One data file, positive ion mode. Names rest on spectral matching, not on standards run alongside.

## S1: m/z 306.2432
58.065; 283 = C3H8N+ / 91.054; 999 = C7H7+ / 214.180; 260 = C12H24NO2+ (C7H8 lost) / 235.061; 47 / 306.244; 205 = C19H32NO2+ precursor
Identity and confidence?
C19H32NO2+; most likely C19H32NO2 as [M]+. No structure assigned. Class: Benzene and substituted derivatives. (p = 0.98). RT 5.8 min.
Chance of each structure for C19H32NO2 [M]+: 0.21 C[N+](C)(CCCCCCCCCC(=O)O)Cc1ccccc1 (in silico); 0.79 not listed

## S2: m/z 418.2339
70.065; 175 = C4H8N+ / 86.096; 999 = C5H12N+ / 116.071; 834 = C5H10NO2+ / 120.081; 206 = C8H10N+ / 162.092; 100 = C10H12NO+ / 190.087; 60 / 229.154; 132 = C11H21N2O3+
Best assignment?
C22H32N3O5+; most likely C22H31N3O5 as [M+H]+. No structure assigned. (p = 0.95). RT 6.1 min.
Chance of each structure for C22H31N3O5 [M+H]+: 0.10 CC(=O)NC(Cc1ccccc1)C(=O)NC(CC(C)C)C(=O)N1CCCC1C(=O)O (in silico); 0.90 not listed

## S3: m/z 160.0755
55.934; 487 / 56.935; 258 / 71.929; 71 / 72.937; 264 / 73.937; 93 / 76.933; 140 / 77.933; 102 / 90.947; 84 / 91.054; 68 = C7H7+ (C3H3NO lost) / 94.943; 70 / 113.964; 111 / 115.054; 75 = C9H7+ (CH3NO lost) / 117.057; 196 = C8H7N+• / 118.065; 999 = C8H8N+ (C2H2O lost) / 118.961; 52 / 130.065; 214 = C9H8N+ (CH2O lost) / 131.073; 80 / 132.081; 321 = C9H10N+ (CO lost) / 133.084; 63 / 160.076; 99 = C10H10NO+ precursor
Annotation?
Composition C10H10NO+; not identified further. May be an in-source fragment. (p = 0.98). RT 4.5 min.

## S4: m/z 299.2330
57.070; 372 = C4H9+ / 60.044; 350 = C2H6NO+ / 69.070; 42 = C5H9+ / 70.065; 161 = C4H8N+ / 79.054; 221 = C6H7+ / 84.081; 47 = C5H10N+ / 85.065; 77 = C5H9O+ / 96.081; 895 = C6H10N+ / 97.065; 72 = C6H9O+ / 102.091; 243 = C5H12NO+ / 113.108; 74 = C6H13N2+ / 114.091; 999 = C6H12NO+ / 126.091; 177 = C7H12NO+ / 131.117; 66 = C6H15N2O+ / 132.102; 47 = C6H14NO2+ / 180.138; 184 = C11H18NO+ / 197.165; 196 = C11H21N2O+ / 198.149; 416 = C11H20NO2+ / 215.176; 577 = C11H23N2O2+ (C5H8O lost) / 281.223; 185 = C16H29N2O2+ (H2O lost) / 299.234; 59 = C16H31N2O3+ precursor
Which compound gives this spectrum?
C16H31N2O3+; most likely C16H30N2O3 as [M+H]+. No structure assigned. (p = 0.98). RT 4.4 min.

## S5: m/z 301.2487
57.070; 225 = C4H9+ / 81.070; 198 = C6H9+ / 85.065; 73 = C5H9O+ / 98.096; 999 = C6H12N+ / 102.091; 68 = C5H12NO+ / 116.107; 559 = C6H14NO+ / 182.154; 337 = C11H20NO+ / 199.181; 113 = C11H23N2O+ / 200.165; 80 / 217.191; 185 = C11H25N2O2+ (C5H8O lost) / 283.238; 225 = C16H31N2O2+ (H2O lost)
Which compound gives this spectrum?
C16H33N2O3+; most likely C16H32N2O3 as [M+H]+. No structure assigned. (p = 0.97). RT 5.3 min.

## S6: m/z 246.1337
55.054; 82 = C4H7+ / 56.049; 90 = C3H6N+ / 57.033; 58 = C3H5O+ / 70.065; 246 = C4H8N+ / 71.073; 168 / 72.080; 188 = C4H10N+ / 82.065; 185 = C5H8N+ / 84.080; 146 = C5H10N+ / 87.080; 80 = C5H11O+ / 88.039; 391 = C3H6NO2+ / 98.060; 846 = C5H8NO+ / 101.060; 62 = C5H9O2+ / 112.075; 274 = C6H10NO+ / 120.080; 49 = C8H10N+ / 121.084; 58 / 122.096; 123 = C8H12N+ / 140.107; 687 = C8H14NO+ / 144.102; 340 = C7H14NO2+ / 150.091; 98 = C9H12NO+ (C2H8O4 lost) / 168.102; 78 = C9H14NO2+ (C2H6O3 lost) / 186.113; 92 = C9H16NO3+ (C2H4O2 lost) / 200.128; 999 = C10H18NO3+ (CH2O2 lost)
What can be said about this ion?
C11H20NO5+; most likely C11H19NO5 as [M+H]+. No structure assigned. Class: Carboxylic acids and derivatives. (p = 0.98). RT 4.6 min.

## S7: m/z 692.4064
83.049; 81 = C5H7O+ / 87.044; 347 = C4H7O2+ / 89.059; 999 = C4H9O2+ / 95.049; 42 = C6H7O+ / 99.044; 281 = C5H7O2+ / 111.044; 154 = C6H7O2+ / 125.059; 78 = C7H9O2+ / 129.054; 42 = C6H9O3+ / 131.070; 65 = C6H11O3+ / 133.086; 588 = C6H13O3+ / 155.070; 173 = C8H11O3+ / 173.081; 67 = C8H13O4+ / 177.112; 107 = C8H17O4+ / 199.097; 42 = C10H15O4+ / 239.149; 52 = C10H23O6+ / 243.123; 52 = C12H19O5+ / 287.151; 53 / 349.188; 43 / 675.380; 88 = C30H59O16+ (NH3 lost)
Identity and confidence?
C30H62NO16+; most likely C30H58O16 as [M+NH4]+. No structure assigned. (p = 0.98). RT 4.4 min.

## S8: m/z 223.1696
55.054; 162 = C4H7+ / 57.033; 73 = C3H5O+ / 67.054; 876 = C5H7+ / 69.070; 50 = C5H9+ / 79.054; 283 = C6H7+ / 81.070; 673 = C6H9+ / 83.085; 59 = C6H11+ / 91.054; 98 = C7H7+ / 93.070; 325 = C7H9+ / 95.085; 999 = C7H11+ / 105.070; 95 = C8H9+ / 107.085; 243 = C8H11+ / 109.101; 463 = C8H13+ / 119.085; 46 = C9H11+ / 121.101; 160 = C9H13+ / 123.117; 74 = C9H15+ / 133.895; 47 / 138.838; 53 / 145.101; 54 = C11H13+ (C3H10O2 lost) / 149.097; 55 = C10H13O+ (C4H10O lost) / 163.149; 55 = C12H19+ (C2H4O2 lost) / 171.207; 44
Annotation?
Composition C14H23O2+; not identified further. (p = 1.00). RT 6.3 min.

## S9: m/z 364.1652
91.054; 55 = C7H7+ / 144.081; 999 = C10H10N+ / 156.081; 104 = C11H10N+ / 170.060; 74 = C11H8NO+ / 171.092; 169 = C11H11N2+ / 175.087; 68 = C10H11N2O+ / 182.060; 122 = C12H8NO+
Annotation?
C21H22N3O3+; most likely C21H21N3O3 as [M+H]+. No structure assigned. (p = 1.00). RT 5.2 min.
Chance of each structure for C21H21N3O3 [M+H]+: 0.15 O=C(O)C(Cc1ccccc1)NC(=O)C1Cc2c([nH]c3ccccc23)CN1 (in silico); 0.04 O=C(O)C(Cc1ccccc1)NC(=O)N1CCc2c([nH]c3ccccc23)C1; 0.81 not listed

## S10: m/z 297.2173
57.070; 528 = C4H9+ / 67.054; 155 = C5H7+ / 70.065; 85 = C4H8N+ / 82.065; 122 = C5H8N+ / 84.081; 124 = C5H10N+ / 85.065; 86 = C5H9O+ / 94.065; 401 = C6H8N+ / 95.049; 230 = C6H7O+ / 102.091; 73 = C5H12NO+ / 111.092; 344 = C6H11N2+ / 112.076; 999 = C6H10NO+ / 129.102; 153 = C6H13N2O+ / 178.123; 292 = C11H16NO+ / 195.149; 327 = C11H19N2O+ / 196.133; 271 = C11H18NO2+ / 213.160; 649 = C11H21N2O2+ (C5H8O lost) / 279.207; 65 = C16H27N2O2+ (H2O lost)
Which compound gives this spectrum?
Composition C16H29N2O3+; not identified further. (p = 0.99). RT 5.3 min.

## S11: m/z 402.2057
69.070; 57 = C5H9+ / 70.065; 114 = C4H8N+ / 86.096; 999 = C5H12N+ / 116.070; 452 = C5H10NO2+
What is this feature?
C18H32N3O5S+; most likely C18H31N3O5S as [M+H]+. No structure assigned. Class: Carboxylic acids and derivatives. (p = 0.96). RT 5.0 min.
Chance of each structure for C18H31N3O5S [M+H]+: 0.20 CCC(C)C(NC(=O)C(CCSC)NC(C)=O)C(=O)N1CCCC1C(=O)O (in silico); 0.03 CSCCC(NC(C)=O)C(=O)NC(CC(C)C)C(=O)N1CCCC1C(=O)O (in silico); 0.77 not listed

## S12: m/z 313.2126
74.023; 67 = C2H4NO2+ / 82.065; 999 = C5H8N+ / 99.092; 58 = C5H11N2+ / 100.076; 52 = C5H10NO+ / 128.071; 399 = C6H10NO2+ / 145.097; 126 = C6H13N2O2+ / 166.123; 55 = C10H16NO+ / 183.150; 251 = C10H19N2O+ / 211.144; 41 = C11H19N2O2+ / 212.128; 163 = C11H18NO3+ / 229.155; 544 = C11H21N2O3+ (C5H8O lost)
Which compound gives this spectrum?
C16H29N2O4+; most likely C16H28N2O4 as [M+H]+. No structure assigned. Class: Carboxylic acids and derivatives. (p = 0.95). RT 4.7 min.

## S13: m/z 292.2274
58.065; 319 = C3H8N+ / 91.054; 999 = C7H7+ / 200.165; 287 = C11H22NO2+ (C7H8 lost) / 292.227; 220 = C18H30NO2+ precursor
What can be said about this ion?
C18H30NO2+; most likely C18H30NO2 as [M]+. No structure assigned. Class: Benzene and substituted derivatives. (p = 0.92). RT 5.2 min.
Chance of each structure for C18H30NO2 [M]+: 0.13 C[N+](C)(CCCCCCCCC(=O)O)Cc1ccccc1 (in silico); 0.87 not listed

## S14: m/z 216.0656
52.043; 66 / 84.081; 168 / 115.054; 187 = C9H7+ / 120.045; 70 = C7H6NO+ (C5H4O2 lost) / 121.065; 147 / 131.049; 112 = C9H7O+ (C3H3NO2 lost) / 132.081; 71 = C9H10N+ (C3O3 lost) / 143.049; 344 = C10H7O+ (C2H3NO2 lost) / 146.060; 55 = C9H8NO+ (C3H2O2 lost) / 148.040; 584 = C8H6NO2+ (C4H4O lost) / 160.076; 175 = C10H10NO+ (C2O2 lost) / 170.061; 111 / 171.044; 510 = C11H7O2+ (CH3NO lost) / 188.071; 235 = C11H10NO2+ (CO lost) / 198.112; 83 / 216.066; 999 = C12H10NO3+ precursor
Best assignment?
C12H10NO3+; most likely C12H9NO3 as [M+H]+. No structure assigned. (p = 0.86). RT 4.9 min.

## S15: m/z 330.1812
134.096; 46 = C9H12N+ / 144.081; 999 = C10H10N+ / 156.081; 127 = C11H10N+ / 170.060; 93 = C11H8NO+ / 171.092; 148 = C11H11N2+ / 182.061; 119 = C12H8NO+
Which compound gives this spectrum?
C18H24N3O3+; most likely C18H23N3O3 as [M+H]+. No structure assigned. Class: Carboxylic acids and derivatives. (p = 0.98). RT 4.8 min.
Chance of each structure for C18H23N3O3 [M+H]+: 0.10 CC(C)CC(NC(=O)C1Cc2c([nH]c3ccccc23)CN1)C(=O)O (in silico); 0.03 CCC(C)C(NC(=O)C1Cc2c([nH]c3ccccc23)CN1)C(=O)O (in silico); 0.87 not listed

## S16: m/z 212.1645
55.018; 141 = C3H3O+ / 55.054; 999 = C4H7+ / 57.070; 360 = C4H9+ / 67.054; 463 = C5H7+ / 69.070; 844 = C5H9+ / 70.065; 108 = C4H8N+ / 79.054; 299 = C6H7+ / 81.070; 699 = C6H9+ / 83.085; 608 = C6H11+ / 86.060; 160 = C4H8NO+ / 91.054; 112 = C7H7+ / 93.070; 544 = C7H9+ / 95.085; 244 = C7H11+ / 97.065; 221 = C6H9O+ / 100.075; 175 = C5H10NO+ / 107.085; 332 = C8H11+ / 109.101; 101 = C8H13+ / 111.080; 147 = C7H11O+ / 114.091; 110 = C6H12NO+ (C6H10O lost) / 121.101; 179 = C9H13+ (C3H9NO2 lost) / 149.132; 405 = C11H17+ (CH5NO2 lost) / 166.159; 400 = C11H20N+ (CH2O2 lost)
Annotation?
Composition C12H22NO2+; not identified further. (p = 1.00). RT 6.2 min.
Chance of each structure: 0.06 12-amino-12-oxododecanoic acid, NC(=O)CCCCCCCCCCC(=O)O as [M+H-H2O]+ (in silico); 0.06 azacyclotridecane-2,13-dione, O=C1CCCCCCCCCCC(=O)N1 as [M+H]+; 0.88 not listed

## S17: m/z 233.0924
131.060; 34 = C8H7N2+ / 159.055; 94 = C9H7N2O+ (C3H6O2 lost) / 187.050; 217 = C10H7N2O2+ (C2H6O lost) / 205.061; 516 = C10H9N2O3+ (C2H4 lost) / 233.092; 999 = C12H13N2O3+ precursor
Identity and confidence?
Putatively nalidixic acid (C12H12N2O3, [M+H]+): CCn1cc(C(=O)O)c(=O)c2ccc(C)nc21. RT 6.5 min.

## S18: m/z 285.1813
57.070; 999 = C4H9+ / 67.054; 70 = C5H7+ / 70.065; 836 = C4H8N+ / 109.101; 73 = C8H13+ / 113.071; 533 = C5H9N2O+ / 114.055; 205 = C5H8NO2+ / 115.086; 155 = C5H11N2O+ / 116.972; 72 / 144.137; 45 / 159.076; 398 = C6H11N2O3+ / 225.109; 46 / 245.881; 47
Best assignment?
Composition C14H25N2O4+; not identified further. Class: Carboxylic acids and derivatives. (p = 0.98). RT 6.0 min.

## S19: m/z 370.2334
70.065; 241 = C4H8N+ / 72.081; 160 = C4H10N+ / 73.936; 40 / 84.110; 50 / 86.096; 999 = C5H12N+ / 89.059; 48 / 114.091; 116 = C6H12NO+ / 116.070; 790 = C5H10NO2+ / 225.829; 45 / 229.156; 74
Best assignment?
C18H32N3O5+; most likely C18H31N3O5 as [M+H]+. No structure assigned. Class: Carboxylic acids and derivatives. (p = 0.99). RT 5.0 min.

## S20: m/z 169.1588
55.054; 84 = C4H7+ / 57.070; 999 = C4H9+ / 67.054; 165 = C5H7+ / 70.065; 49 / 71.049; 368 = C4H7O+ (C7H14 lost) / 81.070; 108 = C6H9+ (C5H12O lost) / 95.086; 113 = C7H11+ (C4H10O lost) / 109.102; 69 = C8H13+ (C3H8O lost) / 169.160; 59 = C11H21O+ precursor
Annotation?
Composition C11H21O+; not identified further. (p = 1.00). RT 6.6 min.

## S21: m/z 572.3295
86.096; 393 = C5H12N+ / 118.061; 57 = C3H8N3O2+ / 132.072; 56 / 171.113; 373 = C8H15N2O2+ / 199.108; 388 = C9H15N2O3+ / 225.121; 72 / 233.150; 238 = C10H21N2O4+ / 312.192; 217 / 330.203; 999 = C15H28N3O5+ / 373.150; 51
What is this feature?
C26H46N5O9+; most likely C26H45N5O9 as [M+H]+. No structure assigned. (p = 0.97). RT 5.2 min.

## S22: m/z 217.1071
55.054; 770 = C4H7+ / 63.067; 61 / 73.028; 74 = C3H5O2+ / 83.049; 951 = C5H7O+ / 83.085; 68 = C6H11+ / 85.064; 65 = C5H9O+ / 87.044; 191 = C4H7O2+ / 89.023; 150 = C3H5O3+ / 101.059; 223 = C5H9O2+ / 111.044; 676 = C6H7O2+ / 113.059; 127 = C6H9O2+ / 127.075; 150 = C7H11O2+ (C3H6O3 lost) / 129.054; 136 = C6H9O3+ (C4H8O2 lost) / 155.070; 999 = C8H11O3+ (C2H6O2 lost) / 165.819; 60 / 165.885; 60 / 173.081; 147 = C8H13O4+ (C2H4O lost) / 217.106; 257 = C10H17O5+ precursor
What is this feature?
C10H17O5+; most likely C10H16O5 as [M+H]+. No structure assigned. (p = 0.88). RT 4.5 min.
Chance of each structure: 0.30 Lactone G (AA-DEG), O=C1CCCCC(=O)OCCOCCO1 as [M+H]+; 0.14 bis(2-hydroxyethyl) hexanedioate, O=C(CCCCC(=O)OCCO)OCCO as [M+H-H2O]+; 0.56 not listed

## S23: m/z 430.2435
81.070; 69 = C6H9+ / 84.080; 51 = C5H10N+ / 102.091; 59 = C5H12NO+ / 115.039; 101 = C5H7O3+ / 123.116; 231 = C9H15+ / 159.065; 194 = C7H11O4+ / 176.092; 45 = C7H14NO4+ / 216.123; 999 = C10H18NO4+ / 430.243; 49 = C21H36NO8+ precursor
What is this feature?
Composition C21H36NO8+; not identified further. (p = 0.99). RT 4.5 min.

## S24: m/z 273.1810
57.070; 304 = C4H9+ / 83.060; 223 = C4H7N2+ / 84.044; 606 = C4H6NO+ / 101.071; 58 = C4H9N2O+ / 129.066; 230 = C5H9N2O2+ / 130.050; 999 = C5H8NO3+ / 144.138; 135 = C8H18NO+ / 147.076; 155 = C5H11N2O3+
Identity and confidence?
Level 2: C13H24N2O4 | [M+H]+ | CCCCCCCC(=O)NC(CCC(N)=O)C(=O)O. RT 5.9 min.

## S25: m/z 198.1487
53.939; 82 / 55.018; 132 = C3H3O+ / 55.054; 308 = C4H7+ / 57.033; 94 = C3H5O+ / 57.070; 190 = C4H9+ / 67.054; 350 = C5H7+ / 69.070; 999 = C5H9+ / 70.065; 91 = C4H8N+ / 72.081; 139 = C4H10N+ / 79.054; 331 = C6H7+ / 81.070; 252 = C6H9+ / 83.049; 86 = C5H7O+ / 83.085; 104 = C6H11+ / 86.060; 150 = C4H8NO+ / 93.070; 407 = C7H9+ / 95.085; 167 = C7H11+ / 97.065; 199 = C6H9O+ / 100.075; 119 = C5H10NO+ (C6H10O lost) / 107.085; 251 = C8H11+ (C3H9NO2 lost) / 115.964; 116 / 135.117; 270 = C10H15+ (CH5NO2 lost) / 152.143; 185 = C10H18N+ (CH2O2 lost)
Identity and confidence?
Composition C11H20NO2+; not identified further. (p = 0.98). RT 5.4 min.

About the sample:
Species: Amycolatopsis japonicum
Mass spectrometer: Orbitrap ID-X
Study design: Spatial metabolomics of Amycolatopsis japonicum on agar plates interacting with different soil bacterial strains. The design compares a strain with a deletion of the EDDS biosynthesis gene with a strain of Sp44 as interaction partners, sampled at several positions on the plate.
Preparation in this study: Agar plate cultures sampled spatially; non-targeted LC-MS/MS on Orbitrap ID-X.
Genotype: EDDS gene deletion mutant
Setting: agar plate
Data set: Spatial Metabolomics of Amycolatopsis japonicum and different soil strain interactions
